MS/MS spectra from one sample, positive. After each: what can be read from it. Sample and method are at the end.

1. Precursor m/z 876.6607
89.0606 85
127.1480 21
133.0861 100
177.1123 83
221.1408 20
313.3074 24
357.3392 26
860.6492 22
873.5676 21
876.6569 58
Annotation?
Composition C44H94NO15+; not identified further. Elutes at 7.7 min.
Peak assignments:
89.0606 C4H9O2+
127.1480 C9H19+
133.0861 C6H13O3+
177.1123 C8H17O4+
221.1408 C13H19NO2+•
357.3392 C25H43N+•
876.6569 C44H94NO15+ precursor

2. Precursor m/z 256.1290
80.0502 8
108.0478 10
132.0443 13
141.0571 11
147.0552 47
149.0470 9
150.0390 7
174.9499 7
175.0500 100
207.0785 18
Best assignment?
[M+NH4]+ of C11H14N2O4. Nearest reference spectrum Obtucarbamate A, COC(=O)Nc1ccc(C)c(NC(=O)OC)c1; the fit is partial, so an isomer is as likely. Elutes at 2.8 min.
Peak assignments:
132.0443 C8H6NO+
147.0552 C8H7N2O+
175.0500 C9H7N2O2+ (C2H11NO2 lost)

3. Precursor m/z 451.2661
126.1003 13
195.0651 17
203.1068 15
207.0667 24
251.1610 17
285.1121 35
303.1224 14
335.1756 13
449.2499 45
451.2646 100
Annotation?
No confident match or formula. Elutes at 3.9 min.

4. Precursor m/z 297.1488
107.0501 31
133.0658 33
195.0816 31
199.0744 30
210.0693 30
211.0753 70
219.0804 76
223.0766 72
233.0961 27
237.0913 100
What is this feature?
Composition C19H21O3+; not identified further. Elutes at 3.3 min.
Peak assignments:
107.0501 C7H7O+
133.0658 C9H9O+
195.0816 C14H11O+
199.0744 C13H11O2+ (C6H10O lost)
211.0753 C14H11O2+ (C5H10O lost)
219.0804 C16H11O+ (C3H10O2 lost)
223.0766 C15H11O2+ (C4H10O lost)
233.0961 C17H13O+ (C2H8O2 lost)
237.0913 C16H13O2+ (C3H8O lost)

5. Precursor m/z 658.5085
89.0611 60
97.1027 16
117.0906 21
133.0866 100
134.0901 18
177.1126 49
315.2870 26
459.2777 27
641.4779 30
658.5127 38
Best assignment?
Ion C33H72NO11+, likely [M+NH4]+ of C33H68O11; structure open. Class: Organooxygen compounds. Elutes at 6.6 min.
Ranked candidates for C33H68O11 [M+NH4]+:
45% C13-Alcohol-10-ethoxylate, CCCCCCCCCCCCCOCCOCCOCCOCCOCCOCCOCCOCCOCCOCCO
8% CC(C)CCCCCCCCCCOCCOCCOCCOCCOCCOCCOCCOCCOCCOCCO
47% other
Peak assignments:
117.0906 C6H13O2+
133.0866 C6H13O3+
177.1126 C8H17O4+
459.2777 C20H43O11+
658.5127 C33H72NO11+ precursor

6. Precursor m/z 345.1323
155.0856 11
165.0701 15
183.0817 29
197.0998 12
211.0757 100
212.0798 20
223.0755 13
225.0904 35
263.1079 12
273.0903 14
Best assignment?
Ion C19H21O6+, likely [M+H]+ of C19H20O6; structure open. Elutes at 2.6 min.
Ranked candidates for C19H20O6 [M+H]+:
14% carpinontriol B, O=C1CCc2ccc(O)c(c2)-c2cc(ccc2O)CC(O)C(O)C1O
11% Carpinontriol A, O=C1CC(O)C(O)Cc2ccc(O)c(c2)-c2cc(ccc2O)CC1O
5% O=C1CC(O)Cc2ccc(O)c(c2)-c2cc(ccc2O)CC(O)C1O
70% other
Peak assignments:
155.0856 C12H11+
165.0701 C13H9+
183.0817 C13H11O+
211.0757 C14H11O2+
223.0755 C15H11O2+
225.0904 C15H13O2+
263.1079 C18H15O2+ (CH6O4 lost)
273.0903 C19H13O2+ (H8O4 lost)

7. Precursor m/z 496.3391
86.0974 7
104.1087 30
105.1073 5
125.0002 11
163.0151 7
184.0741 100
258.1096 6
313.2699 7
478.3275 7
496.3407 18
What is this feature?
Composition C24H51NO7P+; not identified further. Elutes at 6.3 min.
Peak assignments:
86.0974 C5H12N+
125.0002 C2H6O4P+
163.0151 C5H8O4P+
184.0741 C5H15NO4P+
258.1096 C8H21NO6P+
478.3275 C24H49NO6P+ (H2O lost)
496.3407 C24H51NO7P+ precursor

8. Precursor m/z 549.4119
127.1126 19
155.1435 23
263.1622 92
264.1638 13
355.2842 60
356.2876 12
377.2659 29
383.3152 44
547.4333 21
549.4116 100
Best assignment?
Best ion formula, uncertain: C31H58NaO6+. Elutes at 9.5 min.
Peak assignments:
127.1126 C8H15O+
155.1435 C10H19O+
263.1622 C14H24NaO3+
377.2659 C21H38NaO4+
549.4116 C31H58NaO6+ precursor

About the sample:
Sample origin: Homo sapiens
Acquired on: maXis
Clinical group: transplant recipients, chronic illness
Treatment: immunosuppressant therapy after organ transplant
Side: Right
Time: clinic visit
Extract: methanol 100%
Material: hand skin swab
Method: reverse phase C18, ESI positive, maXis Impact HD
Title: ImmunosuppressantStudy Skin mzXML PUBLIC
